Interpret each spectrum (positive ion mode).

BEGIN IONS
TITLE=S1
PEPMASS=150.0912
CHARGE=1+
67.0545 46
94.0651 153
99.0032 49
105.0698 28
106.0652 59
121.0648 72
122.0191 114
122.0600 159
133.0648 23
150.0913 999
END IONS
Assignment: The ion is C9H12NO+. (p = 1.00). RT 0.4 min.
Fragment ions: 67.0545: C5H7+ loss of C4H5NO | 94.0651: C6H8N+ loss of C3H4O | 105.0698: C8H9+ loss of CH3NO | 106.0652: C7H8N+ loss of C2H4O | 121.0648: C8H9O+ loss of CH3N | 122.0600: C7H8NO+ loss of C2H4 | 133.0648: C9H9O+ loss of NH3 | 150.0913: C9H12NO+ (precursor)

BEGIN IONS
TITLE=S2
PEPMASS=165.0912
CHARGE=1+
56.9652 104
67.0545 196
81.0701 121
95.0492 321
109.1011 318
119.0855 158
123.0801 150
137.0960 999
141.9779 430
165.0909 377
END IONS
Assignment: The ion is C10H13O2+. (p = 1.00). RT 2.5 min.
Fragment ions: 67.0545: C5H7+ loss of C5H6O2 | 81.0701: C6H9+ loss of C4H4O2 | 95.0492: C6H7O+ loss of C4H6O | 109.1011: C8H13+ loss of C2O2 | 119.0855: C9H11+ loss of CH2O2 | 123.0801: C8H11O+ loss of C2H2O | 137.0960: C9H13O+ loss of CO | 165.0909: C10H13O2+ (precursor)

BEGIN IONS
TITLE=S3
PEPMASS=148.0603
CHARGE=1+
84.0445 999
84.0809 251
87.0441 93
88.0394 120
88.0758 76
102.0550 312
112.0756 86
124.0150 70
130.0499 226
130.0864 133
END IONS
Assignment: The ion is C5H10NO4+. Class: Carboxylic acids and derivatives. (p = 1.00). RT 0.3 min.
Fragment ions: 84.0445: C4H6NO+ loss of CH2O2 + H2O | 87.0441: C4H7O2+ loss of CH3NO2 | 88.0394: C3H6NO2+ loss of C2H4O2 | 102.0550: C4H8NO2+ loss of CH2O2 | 130.0499: C5H8NO3+ loss of H2O

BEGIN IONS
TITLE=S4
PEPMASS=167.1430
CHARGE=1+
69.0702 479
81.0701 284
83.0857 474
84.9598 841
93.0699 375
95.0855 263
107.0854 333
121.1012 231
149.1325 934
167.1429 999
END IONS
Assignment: The ion is C11H19O+. (p = 1.00). RT 4.4 min.
Fragment ions: 69.0702: C5H9+ loss of C6H10O | 81.0701: C6H9+ loss of C5H10O | 83.0857: C6H11+ loss of C5H8O | 93.0699: C7H9+ loss of C4H10O | 95.0855: C7H11+ loss of C4H8O | 107.0854: C8H11+ loss of C3H8O | 121.1012: C9H13+ loss of C2H6O | 149.1325: C11H17+ loss of H2O | 167.1429: C11H19O+ (precursor)

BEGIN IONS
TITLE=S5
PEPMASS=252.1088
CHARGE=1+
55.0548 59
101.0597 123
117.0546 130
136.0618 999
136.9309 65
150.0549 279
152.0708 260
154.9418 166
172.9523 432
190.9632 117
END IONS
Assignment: Likely formula C10H13N5O3 ([M+H]+, ion C10H14N5O3+). (p = 0.91). RT 0.4 min.
Fragment ions: 55.0548: C4H7+ | 101.0597: C5H9O2+ | 117.0546: C5H9O3+ | 136.0618: C5H6N5+ | 150.0549: C8H8NO2+ | 152.0708: C8H10NO2+
Structure candidates for C10H13N5O3 [M+H]+, most likely first: cordycepin, Nc1ncnc2c1ncn2C1OC(CO)CC1O: 0.06 | Oxetanocin A, Nc1ncnc2c1ncn2C1OC(CO)C1CO: 0.04 | Deoxyadenosine, Nc1ncnc2c1ncn2C1CC(O)C(CO)O1: 0.03 | something else: 0.87

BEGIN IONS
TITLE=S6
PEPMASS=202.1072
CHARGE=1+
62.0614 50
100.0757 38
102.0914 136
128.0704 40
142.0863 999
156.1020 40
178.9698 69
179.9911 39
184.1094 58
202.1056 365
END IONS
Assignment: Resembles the [M+H]+ spectrum of a known compound (CCNC(CCCC(=O)O)C(=O)O, m/z 190.1074); the precursor differs by +C. (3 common, 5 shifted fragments) That gives C9H15NO4 ([M+H]+). The link is tentative. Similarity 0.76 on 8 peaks. RT 0.3 min.
Fragment ions: 100.0757: C5H10NO+ | 102.0914: C5H12NO+ | 128.0704: C6H10NO2+ loss of C3H6O2 | 142.0863: C7H12NO2+ loss of C2H4O2 | 156.1020: C8H14NO2+ loss of CH2O2 | 202.1056: C9H16NO4+ (precursor)

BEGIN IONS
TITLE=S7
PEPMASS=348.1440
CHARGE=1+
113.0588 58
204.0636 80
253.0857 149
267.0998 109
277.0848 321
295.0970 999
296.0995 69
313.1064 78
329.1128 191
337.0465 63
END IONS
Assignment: Likely formula C18H18O6 ([M+NH4]+, ion C18H22NO6+). (p = 0.94). RT 3.1 min.
Fragment ions: 113.0588: C6H9O2+ | 253.0857: C16H13O3+ loss of C2H9NO3 | 295.0970: C18H15O4+ loss of 2 H2O + NH3 | 313.1064: C18H17O5+ loss of H2O + NH3
Structure candidates for C18H18O6 [M+NH4]+, most likely first: O=C(O)CCc1ccc(Oc2cc(CCC(=O)O)ccc2O)cc1: 0.09 | O=C(O)CCc1ccc(O)c(-c2cc(CCC(=O)O)ccc2O)c1: 0.08 | O=C(O)CC(c1cccc(O)c1)C(CC(=O)O)c1cccc(O)c1 (in silico): 0.03 | something else: 0.80

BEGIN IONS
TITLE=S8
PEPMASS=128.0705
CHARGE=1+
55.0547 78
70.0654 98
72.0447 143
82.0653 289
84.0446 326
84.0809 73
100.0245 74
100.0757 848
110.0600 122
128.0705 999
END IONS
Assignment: The ion is C6H10NO2+. (p = 1.00). RT 0.5 min.
Fragment ions: 55.0547: C4H7+ loss of C2H3NO2 | 70.0654: C4H8N+ loss of C2H2O2 | 72.0447: C3H6NO+ loss of C3H4O | 82.0653: C5H8N+ loss of CH2O2 | 84.0446: C4H6NO+ loss of C2H4O | 84.0809: C5H10N+ loss of CO2 | 100.0757: C5H10NO+ loss of CO | 110.0600: C6H8NO+ loss of H2O | 128.0705: C6H10NO2+ (precursor)

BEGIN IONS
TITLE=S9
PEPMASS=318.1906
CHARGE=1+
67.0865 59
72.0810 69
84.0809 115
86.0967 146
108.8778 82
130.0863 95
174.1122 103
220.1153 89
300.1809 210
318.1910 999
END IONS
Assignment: Ion formula probably C15H28NO6+. (p = 0.58). RT 0.5 min.
Fragment ions: 72.0810: C4H10N+ | 84.0809: C5H10N+ | 86.0967: C5H12N+ | 130.0863: C6H12NO2+ | 174.1122: C8H16NO3+ | 300.1809: C15H26NO5+ loss of H2O | 318.1910: C15H28NO6+ (precursor)
Structure candidates for C15H27NO6 [M+H]+, most likely first: 2-[[bis(2-carboxybutyl)amino]methyl]butanoic acid, CCC(CN(CC(CC)C(=O)O)CC(CC)C(=O)O)C(=O)O: 0.12 | something else: 0.88

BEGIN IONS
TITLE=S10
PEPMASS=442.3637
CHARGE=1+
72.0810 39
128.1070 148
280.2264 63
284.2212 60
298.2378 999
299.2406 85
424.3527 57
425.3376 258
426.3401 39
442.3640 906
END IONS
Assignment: Likely formula C24H47N3O4 ([M+H]+, ion C24H48N3O4+). Class: Fatty Acyls. (p = 0.86). RT 4.1 min.
Fragment ions: 128.1070: C7H14NO+ | 280.2264: C17H30NO2+ | 284.2212: C16H30NO3+ | 298.2378: C17H32NO3+ | 424.3527: C24H46N3O3+ loss of H2O | 425.3376: C24H45N2O4+ loss of NH3 | 442.3640: C24H48N3O4+ (precursor)

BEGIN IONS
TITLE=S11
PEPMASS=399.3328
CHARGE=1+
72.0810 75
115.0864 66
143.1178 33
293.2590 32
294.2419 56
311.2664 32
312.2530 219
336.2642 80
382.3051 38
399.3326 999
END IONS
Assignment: Likely formula C21H42N4O3 ([M+H]+, ion C21H43N4O3+). (p = 0.88). RT 4.2 min.
Fragment ions: 72.0810: C4H10N+ | 115.0864: C5H11N2O+ | 143.1178: C7H15N2O+ | 293.2590: C18H33N2O+ | 312.2530: C18H34NO3+ loss of C3H9N3 | 336.2642: C19H34N3O2+ loss of C2H9NO | 399.3326: C21H43N4O3+ (precursor)

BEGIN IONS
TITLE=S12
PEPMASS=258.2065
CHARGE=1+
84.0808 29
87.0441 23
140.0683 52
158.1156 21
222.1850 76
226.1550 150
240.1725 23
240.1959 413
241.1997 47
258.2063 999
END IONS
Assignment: Likely formula C14H27NO3 ([M+H]+, ion C14H28NO3+). (p = 0.95). RT 2.6 min.
Fragment ions: 84.0808: C5H10N+ | 87.0441: C4H7O2+ | 222.1850: C14H24NO+ loss of 2 H2O | 240.1959: C14H26NO2+ loss of H2O | 258.2063: C14H28NO3+ (precursor)

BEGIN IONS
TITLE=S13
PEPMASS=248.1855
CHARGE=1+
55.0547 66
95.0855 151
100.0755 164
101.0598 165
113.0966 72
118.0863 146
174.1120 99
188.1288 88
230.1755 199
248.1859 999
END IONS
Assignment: The ion is C12H26NO4+. (p = 0.95). RT 0.5 min.
Fragment ions: 55.0547: C4H7+ | 95.0855: C7H11+ | 100.0755: C5H10NO+ | 101.0598: C5H9O2+ | 113.0966: C7H13O+ | 118.0863: C5H12NO2+ | 174.1120: C8H16NO3+ loss of C4H10O | 188.1288: C9H18NO3+ loss of C3H8O | 230.1755: C12H24NO3+ loss of H2O | 248.1859: C12H26NO4+ (precursor)

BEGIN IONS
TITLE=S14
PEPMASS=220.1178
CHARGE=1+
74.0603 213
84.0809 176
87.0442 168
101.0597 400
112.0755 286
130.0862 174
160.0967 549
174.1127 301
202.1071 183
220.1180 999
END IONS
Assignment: Likely formula C9H17NO5 ([M+H]+, ion C9H18NO5+). Class: Carboxylic acids and derivatives. (p = 0.98). RT 0.4 min.
Fragment ions: 74.0603: C3H8NO+ | 84.0809: C5H10N+ | 87.0442: C4H7O2+ | 101.0597: C5H9O2+ | 112.0755: C6H10NO+ | 130.0862: C6H12NO2+ loss of C3H6O3 | 160.0967: C7H14NO3+ loss of C2H4O2 | 174.1127: C8H16NO3+ loss of CH2O2 | 202.1071: C9H16NO4+ loss of H2O | 220.1180: C9H18NO5+ (precursor)

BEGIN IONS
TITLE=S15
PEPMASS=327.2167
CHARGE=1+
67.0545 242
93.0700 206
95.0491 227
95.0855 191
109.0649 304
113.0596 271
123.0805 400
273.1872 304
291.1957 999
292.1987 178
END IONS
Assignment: The ion is C18H31O5+. (p = 1.00). RT 4.0 min.
Fragment ions: 67.0545: C5H7+ | 93.0700: C7H9+ | 95.0491: C6H7O+ | 95.0855: C7H11+ | 109.0649: C7H9O+ | 113.0596: C6H9O2+ | 123.0805: C8H11O+ | 291.1957: C18H27O3+ loss of 2 H2O

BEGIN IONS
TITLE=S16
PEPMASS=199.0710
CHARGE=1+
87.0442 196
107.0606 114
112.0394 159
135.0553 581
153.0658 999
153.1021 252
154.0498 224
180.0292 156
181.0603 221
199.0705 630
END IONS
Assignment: Likely formula C8H10N2O4 ([M+H]+, ion C8H11N2O4+). (p = 0.87). RT 0.3 min.
Fragment ions: 87.0442: C4H7O2+ | 107.0606: C6H7N2+ loss of C2H4O4 | 112.0394: C5H6NO2+ loss of C3H5NO2 | 135.0553: C7H7N2O+ loss of CH2O2 + H2O | 153.0658: C7H9N2O2+ loss of CH2O2 | 154.0498: C7H8NO3+ loss of CH3NO | 181.0603: C8H9N2O3+ loss of H2O | 199.0705: C8H11N2O4+ (precursor)

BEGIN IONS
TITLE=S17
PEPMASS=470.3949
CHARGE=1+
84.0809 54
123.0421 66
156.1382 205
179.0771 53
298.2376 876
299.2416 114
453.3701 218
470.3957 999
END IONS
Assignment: Ion formula probably C26H52N3O4+. (p = 0.60). RT 4.5 min.
Fragment ions: 84.0809: C5H10N+ | 156.1382: C9H18NO+ | 298.2376: C17H32NO3+ | 453.3701: C26H49N2O4+ loss of NH3 | 470.3957: C26H52N3O4+ (precursor)

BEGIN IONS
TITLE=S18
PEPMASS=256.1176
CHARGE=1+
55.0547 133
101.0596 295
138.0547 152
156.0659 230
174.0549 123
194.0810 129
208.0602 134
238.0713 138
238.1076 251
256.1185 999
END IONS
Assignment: Ion formula probably C12H18NO5+. (p = 0.78). RT 0.4 min.
Fragment ions: 55.0547: C4H7+ | 101.0596: C5H9O2+ | 138.0547: C7H8NO2+ | 156.0659: C7H10NO3+ | 174.0549: C10H8NO2+ loss of C2H10O3 | 194.0810: C10H12NO3+ loss of C2H6O2 | 208.0602: C10H10NO4+ loss of C2H8O | 238.1076: C12H16NO4+ loss of H2O | 256.1185: C12H18NO5+ (precursor)

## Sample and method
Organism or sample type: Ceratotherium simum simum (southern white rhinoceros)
Acquired on: Q Exactive
This injection: health: healthy; setting: zoo; method: C18 reverse phase, positive ESI, Q Exactive; material: feces; extract: methanol-water (1:1); sex: female; latitude and longitude as deposited: 32.88 N, 117.23 W
Data set: SD Zoo - Rhino fecal samples 2019
Accession: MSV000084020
